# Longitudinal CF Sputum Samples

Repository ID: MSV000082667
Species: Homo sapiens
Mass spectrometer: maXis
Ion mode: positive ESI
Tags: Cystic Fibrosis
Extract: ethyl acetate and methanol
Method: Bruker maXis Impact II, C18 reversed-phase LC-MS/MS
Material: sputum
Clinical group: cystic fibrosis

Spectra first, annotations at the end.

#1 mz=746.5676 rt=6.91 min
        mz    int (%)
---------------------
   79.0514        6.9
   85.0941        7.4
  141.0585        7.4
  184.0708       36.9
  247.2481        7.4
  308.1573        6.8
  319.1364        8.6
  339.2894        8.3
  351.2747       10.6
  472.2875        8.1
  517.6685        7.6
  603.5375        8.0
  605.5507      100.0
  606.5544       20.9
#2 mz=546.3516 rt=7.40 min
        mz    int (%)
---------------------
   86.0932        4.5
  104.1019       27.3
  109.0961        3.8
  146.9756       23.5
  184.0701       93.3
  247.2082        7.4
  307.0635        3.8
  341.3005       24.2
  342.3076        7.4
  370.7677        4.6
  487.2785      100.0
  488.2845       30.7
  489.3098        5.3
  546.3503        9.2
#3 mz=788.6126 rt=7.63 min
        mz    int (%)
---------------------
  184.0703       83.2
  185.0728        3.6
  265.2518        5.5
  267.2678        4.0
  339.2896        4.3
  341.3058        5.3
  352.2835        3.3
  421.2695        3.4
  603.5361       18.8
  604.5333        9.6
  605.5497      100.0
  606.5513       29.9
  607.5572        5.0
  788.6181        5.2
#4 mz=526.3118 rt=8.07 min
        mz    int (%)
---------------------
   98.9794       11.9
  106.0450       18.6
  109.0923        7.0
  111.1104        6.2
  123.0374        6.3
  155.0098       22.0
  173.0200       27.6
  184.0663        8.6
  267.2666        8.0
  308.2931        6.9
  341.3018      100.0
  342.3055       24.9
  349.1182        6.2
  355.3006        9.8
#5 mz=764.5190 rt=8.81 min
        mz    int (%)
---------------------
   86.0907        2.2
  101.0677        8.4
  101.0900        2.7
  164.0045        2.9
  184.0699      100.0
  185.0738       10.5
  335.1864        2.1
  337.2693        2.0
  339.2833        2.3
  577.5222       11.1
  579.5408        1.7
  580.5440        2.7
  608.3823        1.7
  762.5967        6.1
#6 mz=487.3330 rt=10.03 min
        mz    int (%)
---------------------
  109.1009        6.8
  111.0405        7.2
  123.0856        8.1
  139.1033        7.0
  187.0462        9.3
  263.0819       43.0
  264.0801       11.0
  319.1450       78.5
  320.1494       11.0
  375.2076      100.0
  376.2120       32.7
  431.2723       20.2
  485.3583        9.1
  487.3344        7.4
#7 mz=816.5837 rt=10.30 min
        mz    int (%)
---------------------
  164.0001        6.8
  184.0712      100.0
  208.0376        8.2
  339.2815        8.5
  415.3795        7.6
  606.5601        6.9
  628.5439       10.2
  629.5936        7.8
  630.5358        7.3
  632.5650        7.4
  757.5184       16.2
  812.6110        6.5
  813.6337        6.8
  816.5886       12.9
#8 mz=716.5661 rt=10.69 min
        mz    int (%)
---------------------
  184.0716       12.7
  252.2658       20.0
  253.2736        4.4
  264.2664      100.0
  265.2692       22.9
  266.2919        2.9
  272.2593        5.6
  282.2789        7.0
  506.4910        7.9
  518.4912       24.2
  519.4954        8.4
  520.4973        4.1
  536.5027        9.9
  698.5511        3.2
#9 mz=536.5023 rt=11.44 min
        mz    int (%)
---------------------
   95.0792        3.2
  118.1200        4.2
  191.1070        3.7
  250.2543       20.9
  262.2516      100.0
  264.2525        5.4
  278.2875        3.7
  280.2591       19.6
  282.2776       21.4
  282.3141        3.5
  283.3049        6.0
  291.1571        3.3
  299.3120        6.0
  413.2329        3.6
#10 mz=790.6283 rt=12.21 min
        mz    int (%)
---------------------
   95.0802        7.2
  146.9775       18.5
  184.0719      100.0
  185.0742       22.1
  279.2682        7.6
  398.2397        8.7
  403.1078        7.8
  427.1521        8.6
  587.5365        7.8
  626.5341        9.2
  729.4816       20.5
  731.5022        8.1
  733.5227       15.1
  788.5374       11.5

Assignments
1 (746.5676): Ion formula C41H81NO8P+; adduct and structure open. Class: Glycerophospholipids.
Fragment ions: 339.2894 C21H39O3+; 603.5375 C39H71O4+; 605.5507 C39H73O4+
2 (546.3516): Ion formula C26H54NNaO7P+; adduct and structure open. Class: Glycerophospholipids. (p = 1.00).
Fragment ions: 487.2785 C23H45NaO7P+; 546.3503 precursor
3 (788.6126): Ion formula C44H87NO8P+; adduct and structure open. Class: Glycerophospholipids.
Fragment ions: 265.2518 C18H33O+; 339.2896 C21H39O3+; 341.3058 C21H41O3+; 603.5361 C39H71O4+; 605.5497 C39H73O4+; 788.6181 precursor
4 (526.3118): Ion formula C24H49NO9P+; adduct and structure open. Class: Glycerophospholipids. (p = 0.99).
Fragment ions: 155.0098 C3H8O5P+; 173.0200 C3H10O6P+; 267.2666 C18H35O+; 308.2931 C20H38NO+; 341.3018 C21H41O3+
5 (764.5190): Ion formula C41H76NNaO8P+; adduct and structure open. Class: Glycerophospholipids. This ion alone may not settle the call. (p = 0.94).
Fragment ions: 577.5222 C37H69O4+
6 (487.3330): Likely formula C30H47O3P ([M+H]+, ion C30H48O3P+). Class: Benzene and substituted derivatives. (p = 0.93).
Structure candidates for C30H47O3P [M+H]+, most likely first: CCP(=O)(Oc1ccc(C(C)(C)C)cc1C(C)(C)C)Oc1ccc(C(C)(C)C)cc1C(C)(C)C (in silico) 0.08; bis(2,4-ditert-butyl-6-methylphenyl) hydrogen phosphite, Cc1cc(C(C)(C)C)cc(C(C)(C)C)c1OP(O)Oc1c(C)cc(C(C)(C)C)cc1C(C)(C)C 0.06; bis(2,4-ditert-butylphenyl) ethyl phosphite, CCOP(Oc1ccc(C(C)(C)C)cc1C(C)(C)C)Oc1ccc(C(C)(C)C)cc1C(C)(C)C 0.04; bis(2,6-ditert-butyl-4-methylphenyl) hydrogen phosphite, Cc1cc(C(C)(C)C)c(OP(O)Oc2c(C(C)(C)C)cc(C)cc2C(C)(C)C)c(C(C)(C)C)c1 0.04; something else 0.78
Fragment ions: 109.1009 C8H13+; 263.0819 C14H16O3P+; 319.1450 C18H24O3P+; 375.2076 C22H32O3P+; 431.2723 C26H40O3P+; 487.3344 precursor
7 (816.5837): Ion formula C46H84NNaO7P+; adduct and structure open. Class: Glycerophospholipids. This ion alone may not settle the call.
Fragment ions: 757.5184 C43H75NaO7P+; 816.5886 precursor
8 (716.5661): Likely formula C40H77NO9 ([M+H]+, ion C40H78NO9+). Class: Sphingolipids. (p = 0.97).
Fragment ions: 252.2658 C17H34N+; 264.2664 C18H34N+; 272.2593 C16H34NO2+; 282.2789 C18H36NO+; 506.4910 C33H64NO2+; 518.4912 C34H64NO2+; 536.5027 C34H66NO3+
9 (536.5023): Likely formula C34H65NO3 ([M+H]+, ion C34H66NO3+). Class: Sphingolipids. (p = 0.91).
Fragment ions: 250.2543 C17H32N+; 262.2516 C18H32N+; 282.2776 C18H36NO+
10 (790.6283): Ion formula C44H89NO8P+; adduct and structure open. Class: Glycerophospholipids.
Fragment ions: 279.2682 C19H35O+
